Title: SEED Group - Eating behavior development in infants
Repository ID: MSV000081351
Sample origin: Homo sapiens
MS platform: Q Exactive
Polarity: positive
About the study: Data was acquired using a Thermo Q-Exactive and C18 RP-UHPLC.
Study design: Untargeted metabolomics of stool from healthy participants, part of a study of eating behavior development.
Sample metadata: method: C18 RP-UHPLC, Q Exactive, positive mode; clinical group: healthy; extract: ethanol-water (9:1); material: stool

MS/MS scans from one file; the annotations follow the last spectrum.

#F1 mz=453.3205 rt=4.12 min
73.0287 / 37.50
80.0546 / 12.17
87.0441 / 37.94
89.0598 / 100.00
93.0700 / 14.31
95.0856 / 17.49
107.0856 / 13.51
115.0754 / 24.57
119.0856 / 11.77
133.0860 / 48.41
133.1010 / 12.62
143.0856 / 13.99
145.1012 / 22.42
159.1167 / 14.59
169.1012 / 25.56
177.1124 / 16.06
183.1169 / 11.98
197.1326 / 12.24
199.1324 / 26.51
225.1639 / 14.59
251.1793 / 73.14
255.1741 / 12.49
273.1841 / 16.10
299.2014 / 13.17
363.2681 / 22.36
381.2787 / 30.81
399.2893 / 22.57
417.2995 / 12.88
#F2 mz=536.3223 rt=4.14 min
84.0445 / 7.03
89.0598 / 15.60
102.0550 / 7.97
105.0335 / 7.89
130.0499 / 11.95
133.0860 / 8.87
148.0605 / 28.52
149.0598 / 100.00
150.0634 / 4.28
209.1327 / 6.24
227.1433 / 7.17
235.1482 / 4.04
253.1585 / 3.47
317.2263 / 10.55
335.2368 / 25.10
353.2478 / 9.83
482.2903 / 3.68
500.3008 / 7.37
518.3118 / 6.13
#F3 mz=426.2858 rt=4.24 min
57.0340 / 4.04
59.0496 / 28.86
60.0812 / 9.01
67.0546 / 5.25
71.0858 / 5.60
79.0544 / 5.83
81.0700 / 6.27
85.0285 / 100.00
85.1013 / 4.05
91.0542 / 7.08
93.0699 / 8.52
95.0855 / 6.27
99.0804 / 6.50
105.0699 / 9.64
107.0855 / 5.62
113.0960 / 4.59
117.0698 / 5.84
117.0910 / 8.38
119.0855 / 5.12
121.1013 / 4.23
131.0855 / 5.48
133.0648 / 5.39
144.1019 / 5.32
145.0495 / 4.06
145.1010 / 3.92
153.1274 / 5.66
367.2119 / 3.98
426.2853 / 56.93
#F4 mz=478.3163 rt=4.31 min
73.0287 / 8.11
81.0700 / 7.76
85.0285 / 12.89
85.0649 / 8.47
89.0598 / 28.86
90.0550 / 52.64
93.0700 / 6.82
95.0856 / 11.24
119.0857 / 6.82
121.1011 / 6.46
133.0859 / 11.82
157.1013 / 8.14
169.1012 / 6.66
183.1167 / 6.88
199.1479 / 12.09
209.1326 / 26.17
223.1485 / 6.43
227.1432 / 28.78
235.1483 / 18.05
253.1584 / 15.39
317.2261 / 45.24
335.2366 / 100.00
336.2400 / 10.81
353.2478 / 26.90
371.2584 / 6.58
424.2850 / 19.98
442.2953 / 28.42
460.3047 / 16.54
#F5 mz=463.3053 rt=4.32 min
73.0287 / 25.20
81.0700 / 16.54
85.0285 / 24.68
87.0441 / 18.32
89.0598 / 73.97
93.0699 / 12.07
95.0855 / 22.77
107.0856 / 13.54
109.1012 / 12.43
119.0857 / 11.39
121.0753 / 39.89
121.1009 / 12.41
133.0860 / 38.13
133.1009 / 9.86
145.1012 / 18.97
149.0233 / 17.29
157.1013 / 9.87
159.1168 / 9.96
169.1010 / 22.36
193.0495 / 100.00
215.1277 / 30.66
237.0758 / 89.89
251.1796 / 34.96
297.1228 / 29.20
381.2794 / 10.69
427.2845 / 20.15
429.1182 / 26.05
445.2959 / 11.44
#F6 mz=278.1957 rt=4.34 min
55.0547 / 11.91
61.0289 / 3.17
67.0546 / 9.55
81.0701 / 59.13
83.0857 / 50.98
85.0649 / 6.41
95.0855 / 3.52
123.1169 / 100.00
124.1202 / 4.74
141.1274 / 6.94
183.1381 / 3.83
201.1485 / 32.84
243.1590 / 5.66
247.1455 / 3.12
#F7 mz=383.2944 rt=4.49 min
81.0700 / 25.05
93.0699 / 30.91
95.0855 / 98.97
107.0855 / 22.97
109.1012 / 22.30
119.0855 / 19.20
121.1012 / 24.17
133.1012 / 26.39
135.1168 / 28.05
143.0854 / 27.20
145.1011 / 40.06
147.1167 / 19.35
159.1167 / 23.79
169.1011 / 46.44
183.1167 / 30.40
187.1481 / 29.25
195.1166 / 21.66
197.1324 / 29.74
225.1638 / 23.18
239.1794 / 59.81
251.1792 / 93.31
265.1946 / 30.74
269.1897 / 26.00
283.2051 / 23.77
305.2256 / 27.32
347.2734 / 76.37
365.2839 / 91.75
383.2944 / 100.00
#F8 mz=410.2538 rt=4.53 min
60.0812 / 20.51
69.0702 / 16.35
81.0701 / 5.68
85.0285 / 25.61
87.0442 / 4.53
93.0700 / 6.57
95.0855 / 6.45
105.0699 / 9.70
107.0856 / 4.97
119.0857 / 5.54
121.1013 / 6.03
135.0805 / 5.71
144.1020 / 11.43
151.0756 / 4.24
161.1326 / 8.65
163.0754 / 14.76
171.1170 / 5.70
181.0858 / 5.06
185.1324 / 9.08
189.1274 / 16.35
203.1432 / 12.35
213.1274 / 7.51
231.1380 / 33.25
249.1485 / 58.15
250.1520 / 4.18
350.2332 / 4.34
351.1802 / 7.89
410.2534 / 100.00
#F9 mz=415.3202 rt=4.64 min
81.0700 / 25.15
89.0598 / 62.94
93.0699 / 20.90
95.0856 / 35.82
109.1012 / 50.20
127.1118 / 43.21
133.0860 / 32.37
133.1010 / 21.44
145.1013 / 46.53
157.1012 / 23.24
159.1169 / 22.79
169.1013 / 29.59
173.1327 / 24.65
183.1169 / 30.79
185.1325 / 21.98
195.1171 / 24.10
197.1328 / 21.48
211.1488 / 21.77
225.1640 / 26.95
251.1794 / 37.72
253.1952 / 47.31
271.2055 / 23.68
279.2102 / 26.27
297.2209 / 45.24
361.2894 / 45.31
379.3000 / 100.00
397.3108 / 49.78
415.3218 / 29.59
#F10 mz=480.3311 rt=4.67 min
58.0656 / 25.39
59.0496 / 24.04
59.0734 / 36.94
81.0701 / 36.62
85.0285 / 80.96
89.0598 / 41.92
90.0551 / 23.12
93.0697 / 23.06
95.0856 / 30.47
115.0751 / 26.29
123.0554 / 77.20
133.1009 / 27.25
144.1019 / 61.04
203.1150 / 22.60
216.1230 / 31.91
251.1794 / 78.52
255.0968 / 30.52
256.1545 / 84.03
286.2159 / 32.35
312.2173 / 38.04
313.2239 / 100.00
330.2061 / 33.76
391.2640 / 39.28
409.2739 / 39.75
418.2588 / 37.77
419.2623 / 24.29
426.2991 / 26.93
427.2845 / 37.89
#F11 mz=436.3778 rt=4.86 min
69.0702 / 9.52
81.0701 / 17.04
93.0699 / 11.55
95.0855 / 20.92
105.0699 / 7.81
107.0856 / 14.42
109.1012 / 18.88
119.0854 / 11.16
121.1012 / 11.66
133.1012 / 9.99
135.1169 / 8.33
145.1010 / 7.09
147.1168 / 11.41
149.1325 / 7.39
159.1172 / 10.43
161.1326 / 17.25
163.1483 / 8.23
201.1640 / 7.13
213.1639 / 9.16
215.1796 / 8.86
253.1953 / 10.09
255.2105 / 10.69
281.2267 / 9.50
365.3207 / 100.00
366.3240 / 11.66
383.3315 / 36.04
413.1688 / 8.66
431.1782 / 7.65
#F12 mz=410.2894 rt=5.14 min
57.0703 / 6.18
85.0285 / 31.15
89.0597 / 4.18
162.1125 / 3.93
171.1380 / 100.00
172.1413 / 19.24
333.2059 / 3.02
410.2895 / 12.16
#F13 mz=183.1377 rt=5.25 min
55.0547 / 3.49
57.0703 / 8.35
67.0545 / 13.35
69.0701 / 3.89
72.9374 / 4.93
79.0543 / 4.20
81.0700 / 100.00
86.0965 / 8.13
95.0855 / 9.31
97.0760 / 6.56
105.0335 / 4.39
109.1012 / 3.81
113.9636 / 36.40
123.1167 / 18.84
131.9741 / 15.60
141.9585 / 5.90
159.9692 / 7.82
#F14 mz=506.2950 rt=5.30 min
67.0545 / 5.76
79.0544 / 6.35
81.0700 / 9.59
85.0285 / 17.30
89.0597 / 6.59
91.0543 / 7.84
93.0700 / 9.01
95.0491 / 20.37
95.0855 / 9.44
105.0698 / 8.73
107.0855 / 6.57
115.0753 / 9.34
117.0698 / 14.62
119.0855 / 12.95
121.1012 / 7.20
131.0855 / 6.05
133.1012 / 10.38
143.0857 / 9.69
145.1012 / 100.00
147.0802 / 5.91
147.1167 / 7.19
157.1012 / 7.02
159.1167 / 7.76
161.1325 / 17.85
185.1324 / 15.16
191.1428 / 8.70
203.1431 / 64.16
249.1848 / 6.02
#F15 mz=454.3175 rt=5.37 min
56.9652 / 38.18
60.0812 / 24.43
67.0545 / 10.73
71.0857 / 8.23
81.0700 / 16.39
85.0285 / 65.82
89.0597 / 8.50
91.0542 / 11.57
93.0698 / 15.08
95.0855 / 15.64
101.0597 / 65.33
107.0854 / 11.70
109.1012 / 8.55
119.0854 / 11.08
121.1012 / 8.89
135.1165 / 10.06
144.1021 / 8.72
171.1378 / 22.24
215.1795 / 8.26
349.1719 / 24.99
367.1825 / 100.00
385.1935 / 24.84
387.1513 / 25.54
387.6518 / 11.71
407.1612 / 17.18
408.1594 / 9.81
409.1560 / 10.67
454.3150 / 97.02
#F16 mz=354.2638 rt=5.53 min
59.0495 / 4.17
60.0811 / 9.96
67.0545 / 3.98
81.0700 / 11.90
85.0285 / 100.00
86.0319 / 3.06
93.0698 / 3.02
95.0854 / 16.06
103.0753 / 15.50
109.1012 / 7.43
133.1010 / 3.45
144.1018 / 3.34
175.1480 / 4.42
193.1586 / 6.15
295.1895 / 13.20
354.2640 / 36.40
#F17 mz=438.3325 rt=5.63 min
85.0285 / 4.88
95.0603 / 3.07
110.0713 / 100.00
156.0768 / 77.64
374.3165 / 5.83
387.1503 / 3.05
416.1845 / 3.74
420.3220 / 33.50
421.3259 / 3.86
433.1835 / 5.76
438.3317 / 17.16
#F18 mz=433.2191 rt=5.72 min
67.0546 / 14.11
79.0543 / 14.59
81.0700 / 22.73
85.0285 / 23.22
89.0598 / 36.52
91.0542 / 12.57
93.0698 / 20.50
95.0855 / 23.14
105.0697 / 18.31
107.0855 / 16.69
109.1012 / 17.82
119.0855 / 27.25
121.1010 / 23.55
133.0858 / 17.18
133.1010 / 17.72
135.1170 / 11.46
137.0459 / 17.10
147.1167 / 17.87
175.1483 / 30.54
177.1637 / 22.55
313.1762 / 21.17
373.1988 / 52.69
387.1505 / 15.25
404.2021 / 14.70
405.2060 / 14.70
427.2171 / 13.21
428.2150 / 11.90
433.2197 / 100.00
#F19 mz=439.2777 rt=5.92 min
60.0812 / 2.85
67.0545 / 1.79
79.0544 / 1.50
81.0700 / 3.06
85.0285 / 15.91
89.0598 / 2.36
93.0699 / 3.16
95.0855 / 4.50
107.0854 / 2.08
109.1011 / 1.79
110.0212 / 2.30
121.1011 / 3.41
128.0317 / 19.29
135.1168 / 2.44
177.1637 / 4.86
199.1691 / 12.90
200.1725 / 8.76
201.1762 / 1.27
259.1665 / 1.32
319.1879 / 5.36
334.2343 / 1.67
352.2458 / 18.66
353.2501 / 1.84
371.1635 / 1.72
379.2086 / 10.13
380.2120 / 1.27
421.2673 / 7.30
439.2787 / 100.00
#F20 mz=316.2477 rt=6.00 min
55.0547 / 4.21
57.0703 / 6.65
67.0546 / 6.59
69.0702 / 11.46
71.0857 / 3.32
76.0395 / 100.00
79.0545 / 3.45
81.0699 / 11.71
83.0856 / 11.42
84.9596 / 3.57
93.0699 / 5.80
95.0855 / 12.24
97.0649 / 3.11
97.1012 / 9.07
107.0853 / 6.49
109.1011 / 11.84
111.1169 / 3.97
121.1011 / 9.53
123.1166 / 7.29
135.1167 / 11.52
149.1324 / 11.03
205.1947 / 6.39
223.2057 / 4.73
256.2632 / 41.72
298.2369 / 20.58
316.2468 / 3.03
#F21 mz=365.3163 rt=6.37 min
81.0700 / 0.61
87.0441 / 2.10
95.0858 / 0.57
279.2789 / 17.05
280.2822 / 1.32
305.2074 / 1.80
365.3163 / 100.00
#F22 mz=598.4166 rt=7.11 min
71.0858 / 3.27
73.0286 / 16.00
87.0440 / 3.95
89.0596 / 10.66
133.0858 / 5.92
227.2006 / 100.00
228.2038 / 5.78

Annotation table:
F1 (453.3205): Likely formula C26H44O6 ([M+H]+, ion C26H45O6+). Likely class: Steroids and steroid derivatives.
F2 (536.3223): Assigned ions: 353.2478 C24H33O2+, 149.0598 C9H9O2+, 148.0605 C5H10NO4+, 130.0499 C5H8NO3+. Likely formula C29H45NO8 ([M+H]+, ion C29H46NO8+). Likely class: Steroids and steroid derivatives. Confidence 0.92.
F3 (426.2858): Main product ions: 105.0699 C8H9+, 85.0285 C4H5O2+, 59.0496 C3H7O+. acylcarnitine; CAR 16:3;O2; C23H39NO6; [M+H]+.
F4 (478.3163): Level 3: related to the [M+H]+ ion of Ala-aMCA, CC(NC(=O)CCC(C)C1CCC2C3C(O)C(O)C4CC(O)CCC4(C)C3CCC12C)C(=O)O, with -H2 (-2.0157 Da). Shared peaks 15, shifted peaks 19. That gives C27H43NO6 ([M+H]+). The link is tentative.
F5 (463.3053): Tentative composition C27H43O6+.
F6 (278.1957): Assigned ions: 201.1485 C11H21O3+, 123.1169 C9H15+, 83.0857 C6H11+, 81.0701 C6H9+. Likely formula C13H24O5 ([M+NH4]+, ion C13H28NO5+). Confidence 0.99.
F7 (383.2944): Ion formula C26H39O2+; adduct and structure open. Likely class: Steroids and steroid derivatives.
F8 (410.2538): Assigned ions: 249.1485 C15H21O3+, 231.1380 C15H19O2+, 189.1274 C13H17O+, 85.0285 C4H5O2+, 69.0702 C5H9+, 60.0812 C3H10N+. Fragments are those of a acylcarnitine. Mass fits CAR 15:4;O2, C22H35NO6, as [M+H]+. The places of the oxygens and of any double bond are not determined.
F9 (415.3202): Level 3: related to the [M+H-2H2O]+ ion of 5beta-Bufol, CC(CCCC(C)(O)CO)C1CCC2C3C(O)CC4CC(O)CCC4(C)C3CC(O)C12C, with -H2 (-2.0157 Da). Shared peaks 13, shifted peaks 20. That gives C27H43O3+. The link is tentative.
F10 (480.3311): Lipid: CAR 20:4;O2 (C27H45NO6, [M+H]+).
F11 (436.3778): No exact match. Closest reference: trihydroxycholestanoic acid, CC(CCCC(C)C1CCC2C3C(O)CC4CC(O)CCC4(C)C3CC(O)C12C)C(=O)O ([M+NH4]+ 468.3684), shifted by -31.9898 (-O2). 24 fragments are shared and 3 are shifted. Ion C27H50NO3+, neutral C27H46O3. The formula is firmer than the structure.
F12 (410.2894): Peaks explained: 171.1380 C10H19O2+, 85.0285 C4H5O2+, 57.0703 C4H9+. Ion formula C23H40NO5+; adduct and structure open. Confidence 0.99.
F13 (183.1377): Ion formula C11H19O2+; adduct and structure open.
F14 (506.2950): Likely formula C24H40O10 ([M+NH4]+, ion C24H44NO10+).
F15 (454.3175): Lipid: CAR 18:3;O2 (C25H43NO6, [M+H]+).
F16 (354.2638): Level 3: CAR 13:2 | C20H35NO4 | [M+H]+.
F17 (438.3325): Likely formula C24H43N3O4 ([M+H]+, ion C24H44N3O4+).
F18 (433.2191): Fragment formulas: 373.1988 C20H30NaO5+, 175.1483 C13H19+, 89.0598 C4H9O2+. Likely formula C22H34O7 ([M+Na]+, ion C22H34NaO7+). Confidence 0.95.
F19 (439.2777): Likely formula C21H40N2O6 ([M+Na]+, ion C21H40N2NaO6+).
Possible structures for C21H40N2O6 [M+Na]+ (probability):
  CCCCCCCCCCCCCC(O)CC(=O)NCC(=O)NC(CO)C(=O)O (in silico) 0.08
  CC(C)CCCCCCCCCCC(O)CC(=O)NCC(=O)NC(CO)C(=O)O (in silico) 0.05
  something else 0.87
F20 (316.2477): Fragments: 298.2369 C17H32NO3+, 135.1167 C10H15+, 109.1011 C8H13+, 95.0855 C7H11+, 81.0699 C6H9+, 76.0395 C2H6NO2+. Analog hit: 3-hydroxytetradecanoyl glycine | CCCCCCCCCCCC(O)CC(=O)NCC(=O)O | [M+H]+ | delta +14.0157 | +CH2. 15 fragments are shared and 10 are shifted. Formula C17H33NO4, [M+H]+. Probably one more CH2 (methylated form or homolog); the site is not known. The link is tentative.
F21 (365.3163): Ion formula C22H41N2O2+; adduct and structure open.
F22 (598.4166): Peaks explained: 227.2006 C14H27O2+, 73.0286 C3H5O2+. Likely formula C29H56O11 ([M+NH4]+, ion C29H60NO11+). Likely class: Carboxylic acids and derivatives. Confidence 1.00.
Possible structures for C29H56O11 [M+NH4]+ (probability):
  CCCCCCCCCCCC(=O)OCCOCCOCCOCCOCCOCCOCCOCCC(=O)O 0.30
  CCCCCCCCCCCC(=O)OCCOCCOCCOCCOCCOCCOCCOCC(=O)OC 0.23
  something else 0.47
